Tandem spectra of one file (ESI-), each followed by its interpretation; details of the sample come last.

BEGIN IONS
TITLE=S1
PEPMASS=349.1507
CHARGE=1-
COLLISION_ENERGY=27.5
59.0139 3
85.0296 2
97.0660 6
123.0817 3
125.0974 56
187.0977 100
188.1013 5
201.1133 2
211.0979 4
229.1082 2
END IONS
Ion formula C15H25O9-; adduct and structure open. Class: Fatty Acyls.
Peaks: 211.0979: C11H15O4- | 187.0977: C9H15O4- | 125.0974: C8H13O- | 97.0660: C6H9O-

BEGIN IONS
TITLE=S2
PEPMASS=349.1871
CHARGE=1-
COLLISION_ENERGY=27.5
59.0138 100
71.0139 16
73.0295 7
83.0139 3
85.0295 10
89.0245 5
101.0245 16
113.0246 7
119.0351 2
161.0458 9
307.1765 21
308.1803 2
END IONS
Ion formula C16H29O8-; adduct and structure open.
Peaks: 307.1765: C14H27O7- loss of C2H2O | 161.0458: C6H9O5- | 113.0246: C5H5O3- | 101.0245: C4H5O3- | 89.0245: C3H5O3- | 85.0295: C4H5O2- | 73.0295: C3H5O2- | 71.0139: C3H3O2- | 59.0138: C2H3O2-

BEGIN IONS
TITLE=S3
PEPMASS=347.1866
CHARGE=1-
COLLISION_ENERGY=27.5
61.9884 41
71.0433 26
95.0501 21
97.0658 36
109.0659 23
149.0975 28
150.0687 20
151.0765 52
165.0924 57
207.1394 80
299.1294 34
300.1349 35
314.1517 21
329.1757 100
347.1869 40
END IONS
Ion formula C20H27O5-; adduct and structure open.
Peaks: 347.1869: precursor | 329.1757: C20H25O4- loss of H2O | 299.1294: C18H19O4- loss of C2H8O | 207.1394: C13H19O2- | 165.0924: C10H13O2- | 151.0765: C9H11O2- | 150.0687: C9H10O2-• | 149.0975: C10H13O- | 109.0659: C7H9O- | 97.0658: C6H9O- | 95.0501: C6H7O-

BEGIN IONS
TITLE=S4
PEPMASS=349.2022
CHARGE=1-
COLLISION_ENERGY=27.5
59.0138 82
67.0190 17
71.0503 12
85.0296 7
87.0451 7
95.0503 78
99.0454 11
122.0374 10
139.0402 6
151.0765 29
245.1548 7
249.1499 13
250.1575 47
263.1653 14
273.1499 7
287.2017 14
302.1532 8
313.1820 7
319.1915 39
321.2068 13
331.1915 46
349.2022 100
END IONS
Ion formula C20H29O5-; adduct and structure open.
Peaks: 349.2022: precursor | 331.1915: C20H27O4- loss of H2O | 321.2068: C19H29O4- loss of CO | 319.1915: C19H27O4- loss of CH2O | 313.1820: C20H25O3- loss of 2 H2O | 287.2017: C19H27O2- loss of CH2O3 | 273.1499: C17H21O3- loss of C3H8O2 | 263.1653: C16H23O3- loss of C4H6O2 | 250.1575: C15H22O3-• | 249.1499: C15H21O3- | 245.1548: C16H21O2- | 151.0765: C9H11O2- | 139.0402: C7H7O3- | 122.0374: C7H6O2-• | 99.0454: C5H7O2- | 95.0503: C6H7O- | 87.0451: C4H7O2- | 85.0296: C4H5O2- | 71.0503: C4H7O- | 67.0190: C4H3O- | 59.0138: C2H3O2-

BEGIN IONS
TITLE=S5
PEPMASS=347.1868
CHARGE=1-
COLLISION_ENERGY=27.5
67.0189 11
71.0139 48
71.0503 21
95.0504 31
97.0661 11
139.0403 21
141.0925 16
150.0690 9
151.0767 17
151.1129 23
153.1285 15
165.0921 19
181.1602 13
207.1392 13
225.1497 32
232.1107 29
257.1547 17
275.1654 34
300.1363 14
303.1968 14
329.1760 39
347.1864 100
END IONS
Ion formula C20H27O5-; adduct and structure open.
Peaks: 347.1864: precursor | 329.1760: C20H25O4- loss of H2O | 303.1968: C19H27O3- loss of CO2 | 300.1363: C18H20O4-• | 275.1654: C17H23O3- loss of C3H4O2 | 257.1547: C17H21O2- loss of C3H6O3 | 232.1107: C14H16O3-• | 225.1497: C13H21O3- | 207.1392: C13H19O2- | 181.1602: C12H21O- | 165.0921: C10H13O2- | 153.1285: C10H17O- | 151.1129: C10H15O- | 151.0767: C9H11O2- | 150.0690: C9H10O2-• | 141.0925: C8H13O2- | 139.0403: C7H7O3- | 97.0661: C6H9O- | 95.0504: C6H7O- | 71.0503: C4H7O- | 71.0139: C3H3O2- | 67.0189: C4H3O-

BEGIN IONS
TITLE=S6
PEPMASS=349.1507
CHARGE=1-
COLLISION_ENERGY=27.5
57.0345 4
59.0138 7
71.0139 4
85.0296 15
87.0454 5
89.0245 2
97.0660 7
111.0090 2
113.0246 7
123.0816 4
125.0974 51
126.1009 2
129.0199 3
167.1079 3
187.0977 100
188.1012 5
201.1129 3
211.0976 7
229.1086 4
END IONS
Ion formula C15H25O9-; adduct and structure open.
Peaks: 211.0976: C11H15O4- | 187.0977: C9H15O4- | 125.0974: C8H13O- | 113.0246: C5H5O3- | 97.0660: C6H9O- | 87.0454: C4H7O2- | 85.0296: C4H5O2- | 71.0139: C3H3O2- | 59.0138: C2H3O2- | 57.0345: C3H5O-

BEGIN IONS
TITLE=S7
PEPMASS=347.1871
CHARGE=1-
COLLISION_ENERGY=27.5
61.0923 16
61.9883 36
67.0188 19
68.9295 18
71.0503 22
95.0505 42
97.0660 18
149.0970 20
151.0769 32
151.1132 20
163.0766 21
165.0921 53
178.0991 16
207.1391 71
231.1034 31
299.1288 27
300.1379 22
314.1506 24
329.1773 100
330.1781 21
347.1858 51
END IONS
Ion formula C20H27O5-; adduct and structure open.
Peaks: 347.1858: precursor | 329.1773: C20H25O4- loss of H2O | 300.1379: C18H20O4-• | 299.1288: C18H19O4- loss of C2H8O | 231.1034: C14H15O3- | 207.1391: C13H19O2- | 165.0921: C10H13O2- | 163.0766: C10H11O2- | 151.1132: C10H15O- | 151.0769: C9H11O2- | 149.0970: C10H13O- | 97.0660: C6H9O- | 95.0505: C6H7O- | 71.0503: C4H7O- | 67.0188: C4H3O-

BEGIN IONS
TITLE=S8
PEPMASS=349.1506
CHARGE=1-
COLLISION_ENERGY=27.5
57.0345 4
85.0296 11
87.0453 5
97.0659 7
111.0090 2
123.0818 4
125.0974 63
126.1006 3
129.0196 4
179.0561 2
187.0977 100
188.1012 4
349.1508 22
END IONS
Ion formula C15H25O9-; adduct and structure open.
Peaks: 349.1508: precursor | 187.0977: C9H15O4- | 125.0974: C8H13O- | 97.0659: C6H9O- | 87.0453: C4H7O2- | 85.0296: C4H5O2-

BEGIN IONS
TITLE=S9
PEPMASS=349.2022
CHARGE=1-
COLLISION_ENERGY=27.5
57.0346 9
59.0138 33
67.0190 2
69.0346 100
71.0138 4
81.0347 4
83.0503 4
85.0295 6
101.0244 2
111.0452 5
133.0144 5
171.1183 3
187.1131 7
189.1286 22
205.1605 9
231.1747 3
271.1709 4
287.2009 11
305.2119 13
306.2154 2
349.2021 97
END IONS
Ion formula C20H29O5-; adduct and structure open.
Peaks: 349.2021: precursor | 305.2119: C19H29O3- loss of CO2 | 205.1605: C14H21O- | 189.1286: C13H17O- | 187.1131: C13H15O- | 133.0144: C4H5O5- | 111.0452: C6H7O2- | 85.0295: C4H5O2- | 83.0503: C5H7O- | 71.0138: C3H3O2- | 69.0346: C4H5O- | 59.0138: C2H3O2- | 57.0346: C3H5O-

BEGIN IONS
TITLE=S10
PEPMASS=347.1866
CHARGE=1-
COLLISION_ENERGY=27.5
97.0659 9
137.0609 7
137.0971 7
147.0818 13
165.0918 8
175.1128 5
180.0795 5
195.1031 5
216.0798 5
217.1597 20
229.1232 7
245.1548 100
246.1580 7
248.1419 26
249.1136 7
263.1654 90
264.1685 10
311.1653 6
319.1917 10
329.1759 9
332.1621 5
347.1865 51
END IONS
Ion formula C20H27O5-; adduct and structure open.
Peaks: 347.1865: precursor | 329.1759: C20H25O4- loss of H2O | 319.1917: C19H27O4- loss of CO | 311.1653: C20H23O3- loss of 2 H2O | 263.1654: C16H23O3- loss of C4H4O2 | 249.1136: C14H17O4- loss of C6H10O | 248.1419: C15H20O3-• | 245.1548: C16H21O2- | 229.1232: C15H17O2- | 217.1597: C15H21O- | 195.1031: C11H15O3- | 175.1128: C12H15O- | 165.0918: C10H13O2- | 147.0818: C10H11O- | 137.0971: C9H13O- | 137.0609: C8H9O2- | 97.0659: C6H9O-

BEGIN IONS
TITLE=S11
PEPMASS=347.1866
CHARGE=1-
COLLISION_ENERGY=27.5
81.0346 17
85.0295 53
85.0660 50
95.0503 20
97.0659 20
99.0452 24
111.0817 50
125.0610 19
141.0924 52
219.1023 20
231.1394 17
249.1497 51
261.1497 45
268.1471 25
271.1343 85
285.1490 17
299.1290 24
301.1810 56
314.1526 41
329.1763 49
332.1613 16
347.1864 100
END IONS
Ion formula C20H27O5-; adduct and structure open.
Peaks: 347.1864: precursor | 329.1763: C20H25O4- loss of H2O | 314.1526: C19H22O4-• | 301.1810: C19H25O3- loss of CH2O2 | 299.1290: C18H19O4- loss of C2H8O | 271.1343: C17H19O3- loss of C3H8O2 | 268.1471: C18H20O2-• | 261.1497: C16H21O3- loss of C4H6O2 | 249.1497: C15H21O3- loss of C5H6O2 | 231.1394: C15H19O2- | 219.1023: C13H15O3- | 141.0924: C8H13O2- | 125.0610: C7H9O2- | 111.0817: C7H11O- | 99.0452: C5H7O2- | 97.0659: C6H9O- | 95.0503: C6H7O- | 85.0660: C5H9O- | 85.0295: C4H5O2- | 81.0346: C5H5O-

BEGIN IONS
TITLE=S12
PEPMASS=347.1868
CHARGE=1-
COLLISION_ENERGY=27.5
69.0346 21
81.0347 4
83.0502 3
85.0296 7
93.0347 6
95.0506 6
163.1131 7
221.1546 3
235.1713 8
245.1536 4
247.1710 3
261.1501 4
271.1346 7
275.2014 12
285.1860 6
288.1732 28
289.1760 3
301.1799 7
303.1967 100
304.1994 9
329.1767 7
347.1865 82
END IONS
Ion formula C20H27O5-; adduct and structure open.
Peaks: 347.1865: precursor | 329.1767: C20H25O4- loss of H2O | 303.1967: C19H27O3- loss of CO2 | 288.1732: C18H24O3-• | 285.1860: C19H25O2- loss of CH2O3 | 275.2014: C18H27O2- loss of C2O3 | 271.1346: C17H19O3- loss of C3H8O2 | 261.1501: C16H21O3- loss of C4H6O2 | 235.1713: C15H23O2- | 163.1131: C11H15O- | 95.0506: C6H7O- | 93.0347: C6H5O- | 85.0296: C4H5O2- | 81.0347: C5H5O- | 69.0346: C4H5O-

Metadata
Study organism: Leonurus japonicus
Acquired on: Q Exactive
Project: Reference metabolome of Leonurus japonicus, several tissues, redundant spectra removed
